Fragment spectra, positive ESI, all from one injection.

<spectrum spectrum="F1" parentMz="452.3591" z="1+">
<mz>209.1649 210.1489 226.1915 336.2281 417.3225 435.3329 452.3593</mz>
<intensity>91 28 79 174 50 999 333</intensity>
<annotation>"C12H21N2O+" "" "C12H24N3O+" "C18H30N3O3+" "C24H41N4O2+ (loss of H2O + NH3)" "C24H43N4O3+ (loss of NH3)" "C24H46N5O3+ precursor"</annotation>
</spectrum>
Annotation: Best ion formula, uncertain: C24H46N5O3+. Estimated probability 0.82. RT = 36.1 min

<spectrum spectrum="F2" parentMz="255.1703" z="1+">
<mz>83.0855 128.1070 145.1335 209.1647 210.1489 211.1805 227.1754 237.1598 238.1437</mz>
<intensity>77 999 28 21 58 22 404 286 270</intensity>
<annotation>"C6H11+" "C7H14NO+" "" "" "C12H20NO2+ (loss of CH3NO)" "" "C12H23N2O2+ (loss of CO)" "C13H21N2O2+ (loss of H2O)" "C13H20NO3+ (loss of NH3)"</annotation>
</spectrum>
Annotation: Composition C13H23N2O3+; not identified further. Estimated probability 0.99. RT = 35.1 min

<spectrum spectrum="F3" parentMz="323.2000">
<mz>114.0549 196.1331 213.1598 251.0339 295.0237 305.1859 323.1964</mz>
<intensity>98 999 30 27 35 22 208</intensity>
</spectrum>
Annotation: Not annotated. RT = 34.7 min

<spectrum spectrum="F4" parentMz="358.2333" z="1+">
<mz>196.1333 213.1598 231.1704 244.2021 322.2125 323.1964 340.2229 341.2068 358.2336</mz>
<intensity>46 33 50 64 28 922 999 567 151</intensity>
<annotation>"C11H18NO2+" "" "C11H23N2O3+" "C12H26N3O2+" "" "C17H27N2O4+ (loss of H2O + NH3)" "C17H30N3O4+ (loss of H2O)" "C17H29N2O5+ (loss of NH3)" "C17H32N3O5+ precursor"</annotation>
</spectrum>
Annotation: Likely formula C17H31N3O5 ([M+H]+, ion C17H32N3O5+). Estimated probability 0.87. RT = 35.6 min

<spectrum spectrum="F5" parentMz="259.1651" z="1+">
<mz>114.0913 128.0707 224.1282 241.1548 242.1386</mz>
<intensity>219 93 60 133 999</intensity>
<annotation>"C6H12NO+" "C6H10NO2+" "C12H18NO3+ (loss of H2O + NH3)" "C12H21N2O3+ (loss of H2O)" "C12H20NO4+ (loss of NH3)"</annotation>
</spectrum>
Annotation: Likely formula C12H22N2O4 ([M+H]+, ion C12H23N2O4+). Estimated probability 0.93. RT = 35.8 min.
Possible structures for C12H22N2O4 [M+H]+ (probability): NC(=O)CCCCC(=O)NCCCCCC(=O)O (in silico) (0.12); something else (0.88)

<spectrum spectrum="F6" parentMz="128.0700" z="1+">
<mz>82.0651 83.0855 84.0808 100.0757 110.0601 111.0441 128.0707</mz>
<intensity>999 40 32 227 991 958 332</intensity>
<annotation>"C5H8N+ (loss of CH2O2)" "" "" "C5H10NO+ (loss of CO)" "C6H8NO+ (loss of H2O)" "C6H7O2+ (loss of NH3)" "C6H10NO2+ precursor"</annotation>
</spectrum>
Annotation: Composition C6H10NO2+; not identified further. Estimated probability 1.00. RT = 35.8 min

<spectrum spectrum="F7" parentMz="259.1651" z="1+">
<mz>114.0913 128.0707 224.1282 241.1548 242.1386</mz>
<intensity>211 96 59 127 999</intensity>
<annotation>"C6H12NO+" "C6H10NO2+" "C12H18NO3+ (loss of H2O + NH3)" "C12H21N2O3+ (loss of H2O)" "C12H20NO4+ (loss of NH3)"</annotation>
</spectrum>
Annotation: Likely formula C12H22N2O4 ([M+H]+, ion C12H23N2O4+). Estimated probability 0.93. RT = 35.3 min.
Possible structures for C12H22N2O4 [M+H]+ (probability): NC(=O)CCCCC(=O)NCCCCCC(=O)O (in silico) (0.12); something else (0.88)

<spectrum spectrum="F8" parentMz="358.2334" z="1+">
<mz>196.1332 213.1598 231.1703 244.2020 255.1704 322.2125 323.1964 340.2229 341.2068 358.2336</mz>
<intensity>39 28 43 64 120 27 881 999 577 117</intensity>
<annotation>"" "" "C11H23N2O3+" "C12H26N3O2+" "C13H23N2O3+" "" "C17H27N2O4+ (loss of H2O + NH3)" "C17H30N3O4+ (loss of H2O)" "C17H29N2O5+ (loss of NH3)" "C17H32N3O5+ precursor"</annotation>
</spectrum>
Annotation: Likely formula C17H31N3O5 ([M+H]+, ion C17H32N3O5+). Estimated probability 0.87. RT = 36.1 min

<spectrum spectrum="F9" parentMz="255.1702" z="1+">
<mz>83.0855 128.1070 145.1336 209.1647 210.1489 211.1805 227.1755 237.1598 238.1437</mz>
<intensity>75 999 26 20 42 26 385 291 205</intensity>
<annotation>"C6H11+" "C7H14NO+" "" "" "C12H20NO2+ (loss of CH3NO)" "" "C12H23N2O2+ (loss of CO)" "C13H21N2O2+ (loss of H2O)" "C13H20NO3+ (loss of NH3)"</annotation>
</spectrum>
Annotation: Composition C13H23N2O3+; not identified further. Possibly formed in the source. Estimated probability 0.99. RT = 35.6 min

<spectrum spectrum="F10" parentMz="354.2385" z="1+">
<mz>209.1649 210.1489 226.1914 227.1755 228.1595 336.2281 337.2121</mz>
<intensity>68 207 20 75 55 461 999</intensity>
<annotation>"C12H21N2O+" "C12H20NO2+" "" "C12H23N2O2+" "C12H22NO3+" "C18H30N3O3+ (loss of H2O)" "C18H29N2O4+ (loss of NH3)"</annotation>
</spectrum>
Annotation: Composition C18H32N3O4+; not identified further. Estimated probability 1.00. RT = 35.2 min

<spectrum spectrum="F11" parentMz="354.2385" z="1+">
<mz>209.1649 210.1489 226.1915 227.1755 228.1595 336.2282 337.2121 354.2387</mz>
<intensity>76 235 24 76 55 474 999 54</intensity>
<annotation>"C12H21N2O+" "C12H20NO2+" "" "C12H23N2O2+" "C12H22NO3+" "C18H30N3O3+ (loss of H2O)" "C18H29N2O4+ (loss of NH3)" "C18H32N3O4+ precursor"</annotation>
</spectrum>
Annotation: Composition C18H32N3O4+; not identified further. Estimated probability 1.00. RT = 34.5 min

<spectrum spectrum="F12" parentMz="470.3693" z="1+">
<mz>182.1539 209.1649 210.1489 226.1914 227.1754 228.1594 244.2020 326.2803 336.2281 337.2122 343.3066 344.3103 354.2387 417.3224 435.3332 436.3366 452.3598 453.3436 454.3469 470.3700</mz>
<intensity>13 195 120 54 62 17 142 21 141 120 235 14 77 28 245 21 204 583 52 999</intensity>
<annotation>"" "C12H21N2O+" "C12H20NO2+" "C12H24N3O+" "C12H23N2O2+" "" "C12H26N3O2+" "" "C20H32O4+•" "" "C18H39N4O2+" "" "C18H32N3O4+" "C24H41N4O2+ (loss of 2 H2O + NH3)" "C24H43N4O3+ (loss of H2O + NH3)" "" "C24H46N5O3+ (loss of H2O)" "C24H45N4O4+ (loss of NH3)" "" "C24H48N5O4+ precursor"</annotation>
</spectrum>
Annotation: Likely formula C24H47N5O4 ([M+H]+, ion C24H48N5O4+). Estimated probability 0.88. RT = 34.4 min

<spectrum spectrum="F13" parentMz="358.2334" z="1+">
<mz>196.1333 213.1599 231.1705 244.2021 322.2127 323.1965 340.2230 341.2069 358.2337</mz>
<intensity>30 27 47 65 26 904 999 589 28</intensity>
<annotation>"" "" "C11H23N2O3+" "C12H26N3O2+" "" "C17H27N2O4+ (loss of H2O + NH3)" "C17H30N3O4+ (loss of H2O)" "C17H29N2O5+ (loss of NH3)" "C17H32N3O5+ precursor"</annotation>
</spectrum>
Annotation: Likely formula C17H31N3O5 ([M+H]+, ion C17H32N3O5+). Estimated probability 0.87. RT = 35.1 min

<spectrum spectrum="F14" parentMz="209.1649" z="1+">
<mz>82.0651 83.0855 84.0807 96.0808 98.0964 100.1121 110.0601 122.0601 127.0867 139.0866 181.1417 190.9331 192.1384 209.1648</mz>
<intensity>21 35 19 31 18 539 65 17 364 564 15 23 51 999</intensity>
<annotation>"" "C6H11+" "" "C6H10N+" "" "C6H14N+" "C6H8NO+ (loss of C6H13N)" "" "C6H11N2O+ (loss of C6H10)" "C7H11N2O+ (loss of C5H10)" "" "" "C12H18NO+ (loss of NH3)" "C12H21N2O+ precursor"</annotation>
</spectrum>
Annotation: Composition C12H21N2O+; not identified further. Estimated probability 1.00. RT = 35.1 min

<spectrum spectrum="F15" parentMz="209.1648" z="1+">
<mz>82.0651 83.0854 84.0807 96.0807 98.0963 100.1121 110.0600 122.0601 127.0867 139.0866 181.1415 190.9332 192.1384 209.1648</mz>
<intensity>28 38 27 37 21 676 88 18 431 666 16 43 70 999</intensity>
<annotation>"C5H8N+" "C6H11+" "C5H10N+" "C6H10N+" "" "C6H14N+" "C6H8NO+ (loss of C6H13N)" "" "C6H11N2O+ (loss of C6H10)" "C7H11N2O+ (loss of C5H10)" "" "" "C12H18NO+ (loss of NH3)" "C12H21N2O+ precursor"</annotation>
</spectrum>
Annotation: Composition C12H21N2O+; not identified further. Estimated probability 1.00. RT = 35.6 min

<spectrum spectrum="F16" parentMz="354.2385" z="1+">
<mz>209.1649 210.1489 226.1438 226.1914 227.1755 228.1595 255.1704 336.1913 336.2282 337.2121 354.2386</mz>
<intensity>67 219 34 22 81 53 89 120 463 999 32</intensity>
<annotation>"C12H21N2O+" "C12H20NO2+" "" "" "C12H23N2O2+" "C12H22NO3+" "C13H23N2O3+ (loss of C5H9NO)" "" "C18H30N3O3+ (loss of H2O)" "C18H29N2O4+ (loss of NH3)" "C18H32N3O4+ precursor"</annotation>
</spectrum>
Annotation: Composition C18H32N3O4+; not identified further. Estimated probability 1.00. RT = 35.7 min

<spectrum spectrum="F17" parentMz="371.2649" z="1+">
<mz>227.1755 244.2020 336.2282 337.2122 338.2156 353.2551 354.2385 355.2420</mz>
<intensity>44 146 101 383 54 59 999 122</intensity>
<annotation>"C12H23N2O2+" "C12H26N3O2+" "C18H30N3O3+ (loss of H2O + NH3)" "" "" "C18H33N4O3+ (loss of H2O)" "C18H32N3O4+ (loss of NH3)" ""</annotation>
</spectrum>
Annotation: Likely formula C18H34N4O4 ([M+H]+, ion C18H35N4O4+). Estimated probability 0.89. RT = 35.0 min.
Possible structures for C18H34N4O4 [M+H]+ (probability): N'-[6-[(6-amino-6-oxohexanoyl)amino]hexyl]hexanediamide, NC(=O)CCCCC(=O)NCCCCCCNC(=O)CCCCC(N)=O (0.31); something else (0.69)

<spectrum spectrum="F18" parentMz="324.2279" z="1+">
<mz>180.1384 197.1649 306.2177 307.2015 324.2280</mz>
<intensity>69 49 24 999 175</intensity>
<annotation>"C11H18NO+" "C11H21N2O+" "" "C17H27N2O3+ (loss of NH3)" "C17H30N3O3+ precursor"</annotation>
</spectrum>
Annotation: Composition C17H30N3O3+; not identified further. Estimated probability 0.98. RT = 36.2 min

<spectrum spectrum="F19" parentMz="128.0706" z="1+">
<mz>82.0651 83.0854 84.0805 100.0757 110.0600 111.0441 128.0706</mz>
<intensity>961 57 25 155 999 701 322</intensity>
<annotation>"C5H8N+ (loss of CH2O2)" "" "" "C5H10NO+ (loss of CO)" "C6H8NO+ (loss of H2O)" "C6H7O2+ (loss of NH3)" "C6H10NO2+ precursor"</annotation>
</spectrum>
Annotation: Composition C6H10NO2+; not identified further. Estimated probability 1.00. RT = 35.0 min

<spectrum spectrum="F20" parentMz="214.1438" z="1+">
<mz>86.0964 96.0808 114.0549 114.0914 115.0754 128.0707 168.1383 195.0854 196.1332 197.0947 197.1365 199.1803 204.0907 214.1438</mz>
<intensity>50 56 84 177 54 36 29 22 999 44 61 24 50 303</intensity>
<annotation>"C5H12N+" "C6H10N+" "C5H8NO2+" "C6H12NO+" "C6H11O2+ (loss of C5H9NO)" "" "" "" "C11H18NO2+ (loss of H2O)" "" "" "" "" "C11H20NO3+ precursor"</annotation>
</spectrum>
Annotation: Composition C11H20NO3+; not identified further. Estimated probability 0.99. RT = 34.7 min

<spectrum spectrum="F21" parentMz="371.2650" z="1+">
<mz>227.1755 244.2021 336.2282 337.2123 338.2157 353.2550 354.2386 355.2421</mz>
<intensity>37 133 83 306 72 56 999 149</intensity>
<annotation>"" "C12H26N3O2+" "C18H30N3O3+ (loss of H2O + NH3)" "" "" "C18H33N4O3+ (loss of H2O)" "C18H32N3O4+ (loss of NH3)" ""</annotation>
</spectrum>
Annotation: Likely formula C18H34N4O4 ([M+H]+, ion C18H35N4O4+). Estimated probability 0.89. RT = 35.5 min.
Possible structures for C18H34N4O4 [M+H]+ (probability): N'-[6-[(6-amino-6-oxohexanoyl)amino]hexyl]hexanediamide, NC(=O)CCCCC(=O)NCCCCCCNC(=O)CCCCC(N)=O (0.31); something else (0.69)

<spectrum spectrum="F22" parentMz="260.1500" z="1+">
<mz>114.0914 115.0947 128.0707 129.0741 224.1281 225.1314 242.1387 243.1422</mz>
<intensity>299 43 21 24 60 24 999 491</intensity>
<annotation>"C6H12NO+" "" "" "" "C12H18NO3+ (loss of 2 H2O)" "" "C12H20NO4+ (loss of H2O)" ""</annotation>
</spectrum>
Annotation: Likely formula C12H21NO5 ([M+H]+, ion C12H22NO5+). Estimated probability 0.96. RT = 36.0 min

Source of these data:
Source given for the study: environmental samples
Instrument: LTQ Orbitrap Velos Pro
Treatment: DBNPA biocide
Microcosm type: abiotic
Setting: Laurel stream
Material: stream water
Health: hydraulic fracturing impacted
Time: day 0
Dataset: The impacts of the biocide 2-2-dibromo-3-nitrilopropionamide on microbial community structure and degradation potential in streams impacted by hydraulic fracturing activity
